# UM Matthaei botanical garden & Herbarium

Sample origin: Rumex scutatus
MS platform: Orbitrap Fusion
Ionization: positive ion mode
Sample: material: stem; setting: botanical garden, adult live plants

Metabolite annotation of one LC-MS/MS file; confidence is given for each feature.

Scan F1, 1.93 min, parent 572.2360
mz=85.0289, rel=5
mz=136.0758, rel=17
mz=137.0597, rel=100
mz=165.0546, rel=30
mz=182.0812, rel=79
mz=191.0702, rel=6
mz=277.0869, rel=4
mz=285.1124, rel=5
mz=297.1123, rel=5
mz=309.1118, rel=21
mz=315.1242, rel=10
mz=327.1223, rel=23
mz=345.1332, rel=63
The ion is C26H38NO13+.
Peaks: 345.1332 C19H21O6+; 315.1242 C18H19O5+; 309.1118 C19H17O4+; 297.1123 C18H17O4+; 285.1124 C17H17O4+; 277.0869 C18H13O3+; 191.0702 C11H11O3+; 182.0812 C9H12NO3+; 165.0546 C9H9O3+; 137.0597 C8H9O2+; 85.0289 C4H5O2+

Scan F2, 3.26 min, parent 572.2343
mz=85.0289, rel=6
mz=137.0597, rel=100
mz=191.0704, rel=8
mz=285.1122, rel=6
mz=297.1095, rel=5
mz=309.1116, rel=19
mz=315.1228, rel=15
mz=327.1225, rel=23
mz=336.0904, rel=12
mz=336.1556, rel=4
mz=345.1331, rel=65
C26H38NO13+; most likely C26H34O13 as [M+NH4]+. No structure assigned.
Peaks: 345.1331 C19H21O6+; 315.1228 C18H19O5+; 309.1116 C19H17O4+; 285.1122 C17H17O4+; 191.0704 C11H11O3+; 137.0597 C8H9O2+; 85.0289 C4H5O2+
Candidates for C26H34O13 [M+NH4]+, with the chance of each: COc1cc(C2OCC(O)(Cc3ccc(OC4OC(CO)C(O)C(O)C4O)c(OC)c3)C2(O)CO)ccc1O (6%); COc1cc(CC2(O)COC(c3ccc(OC4OC(CO)C(O)C(O)C4O)c(OC)c3)C2(O)CO)ccc1O (4%); not listed (90%)

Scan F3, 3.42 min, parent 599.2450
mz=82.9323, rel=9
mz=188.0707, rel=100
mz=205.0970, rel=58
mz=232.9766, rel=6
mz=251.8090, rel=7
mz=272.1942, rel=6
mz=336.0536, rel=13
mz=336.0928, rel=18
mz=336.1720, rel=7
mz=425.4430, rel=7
Unassigned.

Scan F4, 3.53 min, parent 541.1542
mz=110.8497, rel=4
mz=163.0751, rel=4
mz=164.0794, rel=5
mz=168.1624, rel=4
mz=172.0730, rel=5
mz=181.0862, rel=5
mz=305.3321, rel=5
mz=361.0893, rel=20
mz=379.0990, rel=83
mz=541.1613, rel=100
Unassigned.

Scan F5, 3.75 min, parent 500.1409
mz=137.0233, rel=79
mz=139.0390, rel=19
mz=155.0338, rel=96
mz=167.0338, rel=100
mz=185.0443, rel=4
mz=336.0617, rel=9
C21H26NO13+; most likely C21H22O13 as [M+NH4]+. No structure assigned.
Peaks: 185.0443 C8H9O5+; 167.0338 C8H7O4+; 155.0338 C7H7O4+; 139.0390 C7H7O3+; 137.0233 C7H5O3+
Candidates for C21H22O13 [M+NH4]+, with the chance of each: O=C(O)Cc1c(O)cc(OC2OC(CO)C(O)C(O)C2O)cc1OC(=O)c1ccc(O)c(O)c1 (15%); O=C(O)Cc1c(O)cc(O)cc1OC1OC(COC(=O)c2ccc(O)c(O)c2)C(O)C(O)C1O (in silico) (4%); not listed (81%)

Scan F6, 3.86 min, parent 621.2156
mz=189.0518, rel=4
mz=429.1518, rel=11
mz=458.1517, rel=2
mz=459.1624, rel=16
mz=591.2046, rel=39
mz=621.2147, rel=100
C28H38NaO14+; most likely C28H38O14 as [M+Na]+. No structure assigned. Class: Lignan glycosides.
Peaks: 621.2147 C28H38NaO14+ precursor; 591.2046 C27H36NaO13+; 459.1624 C22H28NaO9+; 429.1518 C21H26NaO8+; 189.0518 C9H10NaO3+
Candidates for C28H38O14 [M+Na]+, with the chance of each: COc1cc(C2OCC(O)(Cc3cc(OC)c(OC4OC(CO)C(O)C(O)C4O)c(OC)c3)C2CO)cc(OC)c1O (in silico) (8%); COc1cc(C2OC(c3cc(OC)c(OC4OC(CO)C(O)C(O)C4O)c(OC)c3)C(CO)C2CO)cc(OC)c1O (8%); not listed (84%)

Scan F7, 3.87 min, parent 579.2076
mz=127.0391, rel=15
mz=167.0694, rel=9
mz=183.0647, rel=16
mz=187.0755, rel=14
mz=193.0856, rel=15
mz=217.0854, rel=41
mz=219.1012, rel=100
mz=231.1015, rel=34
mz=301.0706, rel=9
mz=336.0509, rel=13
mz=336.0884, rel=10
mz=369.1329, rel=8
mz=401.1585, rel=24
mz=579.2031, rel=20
The ion is C28H35O13+. Class: Lignan glycosides.
Peaks: 579.2031 C28H35O13+ precursor; 401.1585 C22H25O7+; 369.1329 C21H21O6+; 301.0706 C16H13O6+; 231.1015 C14H15O3+; 219.1012 C13H15O3+; 217.0854 C13H13O3+; 193.0856 C11H13O3+; 187.0755 C12H11O2+; 183.0647 C9H11O4+; 127.0391 C6H7O3+

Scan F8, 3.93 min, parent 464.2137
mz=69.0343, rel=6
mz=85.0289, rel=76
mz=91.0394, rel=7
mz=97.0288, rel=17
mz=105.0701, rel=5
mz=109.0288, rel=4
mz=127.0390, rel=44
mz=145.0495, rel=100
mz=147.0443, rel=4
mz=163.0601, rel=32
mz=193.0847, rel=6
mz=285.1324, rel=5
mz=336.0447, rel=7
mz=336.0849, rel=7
C20H34NO11+; most likely C20H30O11 as [M+NH4]+. No structure assigned. Class: Organooxygen compounds.
Peaks: 285.1324 C14H21O6+; 163.0601 C6H11O5+; 147.0443 C9H7O2+; 145.0495 C6H9O4+; 127.0390 C6H7O3+; 109.0288 C6H5O2+; 105.0701 C8H9+; 97.0288 C5H5O2+; 91.0394 C3H7O3+; 85.0289 C4H5O2+; 69.0343 C4H5O+
Candidates for C20H30O11 [M+NH4]+, with the chance of each: OCC1OC(OCC2OC(OCCc3ccccc3)C(O)C(O)C2O)C(O)C(O)C1O (13%); Phenethyl sophoroside, OCC1OC(OC2C(OCCc3ccccc3)OC(CO)C(O)C2O)C(O)C(O)C1O (7%); not listed (80%)

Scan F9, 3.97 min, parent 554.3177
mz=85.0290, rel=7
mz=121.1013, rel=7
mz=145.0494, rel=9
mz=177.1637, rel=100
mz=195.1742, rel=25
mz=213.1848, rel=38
C25H48NO12+; most likely C25H44O12 as [M+NH4]+. No structure assigned.
Peaks: 213.1848 C13H25O2+; 195.1742 C13H23O+; 177.1637 C13H21+; 145.0494 C6H9O4+; 121.1013 C9H13+; 85.0290 C4H5O2+

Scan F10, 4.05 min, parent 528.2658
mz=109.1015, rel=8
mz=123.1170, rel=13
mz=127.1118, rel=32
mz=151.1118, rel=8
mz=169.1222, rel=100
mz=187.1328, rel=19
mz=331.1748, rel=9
C22H42NO13+; most likely C22H38O13 as [M+NH4]+. No structure assigned.
Peaks: 331.1748 C16H27O7+; 187.1328 C10H19O3+; 169.1222 C10H17O2+; 151.1118 C10H15O+; 127.1118 C8H15O+; 123.1170 C9H15+; 109.1015 C8H13+

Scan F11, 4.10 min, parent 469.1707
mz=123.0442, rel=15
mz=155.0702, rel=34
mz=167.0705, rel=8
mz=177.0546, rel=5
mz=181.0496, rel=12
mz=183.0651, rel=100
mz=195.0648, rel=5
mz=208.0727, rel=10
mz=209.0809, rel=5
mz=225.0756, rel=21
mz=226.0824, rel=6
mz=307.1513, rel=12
C22H29O11+; most likely C22H28O11 as [M+H]+. No structure assigned.
Peaks: 225.0756 C11H13O5+; 209.0809 C11H13O4+; 195.0648 C10H11O4+; 183.0651 C9H11O4+; 181.0496 C9H9O4+; 177.0546 C10H9O3+; 167.0705 C9H11O3+; 155.0702 C8H11O3+; 123.0442 C7H7O2+
Candidates for C22H28O11 [M+H]+, with the chance of each: COc1cc(C(=O)C(CO)Oc2c(OC)cc(C(O)C(O)CO)cc2OC)cc(OC)c1O (in silico) (13%); not listed (87%)

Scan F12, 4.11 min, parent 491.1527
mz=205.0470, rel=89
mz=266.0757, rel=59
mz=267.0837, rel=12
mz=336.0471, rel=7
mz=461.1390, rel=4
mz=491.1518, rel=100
C22H28NaO11+; most likely C22H28O11 as [M+Na]+. No structure assigned.
Peaks: 491.1518 C22H28NaO11+ precursor; 267.0837 C11H16NaO6+; 266.0757 C11H15NaO6+•; 205.0470 C9H10NaO4+
Candidates for C22H28O11 [M+Na]+, with the chance of each: COc1cc(C(=O)C(CO)Oc2c(OC)cc(C(O)C(O)CO)cc2OC)cc(OC)c1O (in silico) (19%); not listed (81%)

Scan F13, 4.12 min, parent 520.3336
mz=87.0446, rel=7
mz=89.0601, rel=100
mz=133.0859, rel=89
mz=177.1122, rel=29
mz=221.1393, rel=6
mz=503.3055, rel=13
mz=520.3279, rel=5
undecaethylene glycol, C22H46O12, [M+NH4]+, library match (level 2). SMILES C(COCCOCCOCCOCCOCCO)OCCOCCOCCOCCOCCO. Compound class: Organic oxygen compounds > Organooxygen compounds.
Peaks: 520.3279 C22H50NO12+ precursor; 503.3055 C22H47O12+; 221.1393 C10H21O5+ (piece *CCOCCOCCOCCOCCO); 177.1122 C8H17O4+ (piece *CCOCCOCCOCCO); 133.0859 C6H13O3+ (piece *CCOCCOCCO); 89.0601 C4H9O2+ (piece *CCOCCO); 87.0446 C4H7O2+

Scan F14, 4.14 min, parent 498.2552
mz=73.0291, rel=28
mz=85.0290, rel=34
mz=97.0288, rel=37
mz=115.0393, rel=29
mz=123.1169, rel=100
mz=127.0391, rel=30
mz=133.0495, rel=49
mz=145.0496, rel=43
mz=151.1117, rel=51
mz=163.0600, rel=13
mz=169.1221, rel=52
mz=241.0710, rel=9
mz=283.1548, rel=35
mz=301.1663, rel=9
C21H40NO12+; most likely C21H36O12 as [M+NH4]+. No structure assigned.
Peaks: 301.1663 C15H25O6+; 241.0710 C11H13O6+; 169.1221 C10H17O2+; 163.0600 C6H11O5+; 151.1117 C10H15O+; 145.0496 C6H9O4+; 133.0495 C5H9O4+; 127.0391 C6H7O3+; 123.1169 C9H15+; 115.0393 C5H7O3+; 97.0288 C5H5O2+; 85.0290 C4H5O2+; 73.0291 C3H5O2+

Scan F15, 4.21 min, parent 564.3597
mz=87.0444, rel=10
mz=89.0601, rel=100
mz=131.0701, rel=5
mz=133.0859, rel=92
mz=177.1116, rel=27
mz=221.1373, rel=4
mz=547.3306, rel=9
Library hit: dodecaethylene glycol; C24H50O13; [M+NH4]+; OCCOCCOCCOCCOCCOCCOCCOCCOCCOCCOCCOCCO. Compound class: Organic oxygen compounds / Organooxygen compounds.
Peaks: 547.3306 C24H51O13+; 177.1116 C8H17O4+ (piece *CCOCCOCCOCCO); 133.0859 C6H13O3+ (piece *CCOCCOCCO); 131.0701 C6H11O3+; 89.0601 C4H9O2+ (piece *CCOCCO); 87.0444 C4H7O2+

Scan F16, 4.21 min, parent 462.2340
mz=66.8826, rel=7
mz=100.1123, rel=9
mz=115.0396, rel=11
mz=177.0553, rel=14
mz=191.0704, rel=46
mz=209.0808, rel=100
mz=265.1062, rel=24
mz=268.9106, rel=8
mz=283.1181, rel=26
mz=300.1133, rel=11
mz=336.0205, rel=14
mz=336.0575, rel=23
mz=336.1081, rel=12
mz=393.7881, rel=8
C21H36NO10+; most likely C21H32O10 as [M+NH4]+. No structure assigned.
Peaks: 283.1181 C14H19O6+; 209.0808 C11H13O4+; 191.0704 C11H11O3+; 177.0553 C10H9O3+; 115.0396 C5H7O3+
Candidates for C21H32O10 [M+NH4]+, with the chance of each: CCCCOC1C=C(C)C2C(OC3OC(CO)C(O)C(O)C3O)OC=C(C(=O)OC)C12 (12%); not listed (88%)

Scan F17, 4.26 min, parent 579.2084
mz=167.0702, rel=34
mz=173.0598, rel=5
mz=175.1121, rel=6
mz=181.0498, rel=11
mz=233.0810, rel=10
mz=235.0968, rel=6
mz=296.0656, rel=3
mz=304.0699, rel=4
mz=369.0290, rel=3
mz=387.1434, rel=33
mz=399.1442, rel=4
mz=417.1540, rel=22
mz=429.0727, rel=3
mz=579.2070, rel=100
The ion is C28H35O13+. Class: Lignan glycosides.
Peaks: 579.2070 C28H35O13+ precursor; 417.1540 C22H25O8+; 399.1442 C22H23O7+; 387.1434 C21H23O7+; 235.0968 C13H15O4+; 233.0810 C13H13O4+; 181.0498 C9H9O4+; 175.1121 C12H15O+; 173.0598 C11H9O2+; 167.0702 C9H11O3+
Candidates for C28H36O14 [M+H-H2O]+, with the chance of each: COc1cc(C2OCC3(OC4OC(CO)C(O)C(O)C4O)C(c4cc(OC)c(O)c(OC)c4)OCC23)cc(OC)c1O (15%); not listed (85%)

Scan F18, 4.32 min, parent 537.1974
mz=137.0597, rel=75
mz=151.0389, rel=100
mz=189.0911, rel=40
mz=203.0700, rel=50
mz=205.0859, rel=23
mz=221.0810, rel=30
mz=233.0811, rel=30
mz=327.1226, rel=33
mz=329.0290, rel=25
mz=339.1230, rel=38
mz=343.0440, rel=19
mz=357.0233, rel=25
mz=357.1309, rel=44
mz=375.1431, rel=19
C26H33O12+; most likely C26H32O12 as [M+H]+. No structure assigned. Class: Lignan glycosides.
Peaks: 375.1431 C20H23O7+; 339.1230 C20H19O5+; 327.1226 C19H19O5+; 233.0811 C13H13O4+; 221.0810 C12H13O4+; 205.0859 C12H13O3+; 203.0700 C12H11O3+; 189.0911 C12H13O2+; 151.0389 C8H7O3+; 137.0597 C8H9O2+
Candidates for C26H32O12 [M+H]+, with the chance of each: 1-Hydroxypinoresinol 1-O-glucoside, COc1cc(C2OCC3(OC4OC(CO)C(O)C(O)C4O)C(c4ccc(O)c(OC)c4)OCC23)ccc1O (22%); COc1cc(C2OCC(C(=O)c3ccc(OC4OC(CO)C(O)C(O)C4O)c(OC)c3)C2CO)ccc1O (7%); not listed (71%)

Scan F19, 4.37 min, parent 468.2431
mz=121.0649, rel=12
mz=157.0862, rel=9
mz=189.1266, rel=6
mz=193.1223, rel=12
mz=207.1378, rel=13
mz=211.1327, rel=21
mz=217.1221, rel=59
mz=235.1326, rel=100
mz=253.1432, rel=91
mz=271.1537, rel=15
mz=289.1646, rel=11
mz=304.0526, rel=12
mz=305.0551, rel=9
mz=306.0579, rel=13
C20H38NO11+; most likely C20H34O11 as [M+NH4]+. No structure assigned.
Peaks: 289.1646 C14H25O6+; 271.1537 C14H23O5+; 253.1432 C14H21O4+; 235.1326 C14H19O3+; 217.1221 C14H17O2+; 211.1327 C12H19O3+; 207.1378 C13H19O2+; 193.1223 C12H17O2+; 157.0862 C8H13O3+; 121.0649 C8H9O+

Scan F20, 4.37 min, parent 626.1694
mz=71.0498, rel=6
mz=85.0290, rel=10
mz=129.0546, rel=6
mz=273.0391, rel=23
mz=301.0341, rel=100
C27H32NO16+; most likely C27H28O16 as [M+NH4]+. No structure assigned.
Peaks: 301.0341 C15H9O7+; 273.0391 C14H9O6+; 129.0546 C6H9O3+; 85.0290 C4H5O2+; 71.0498 C4H7O+
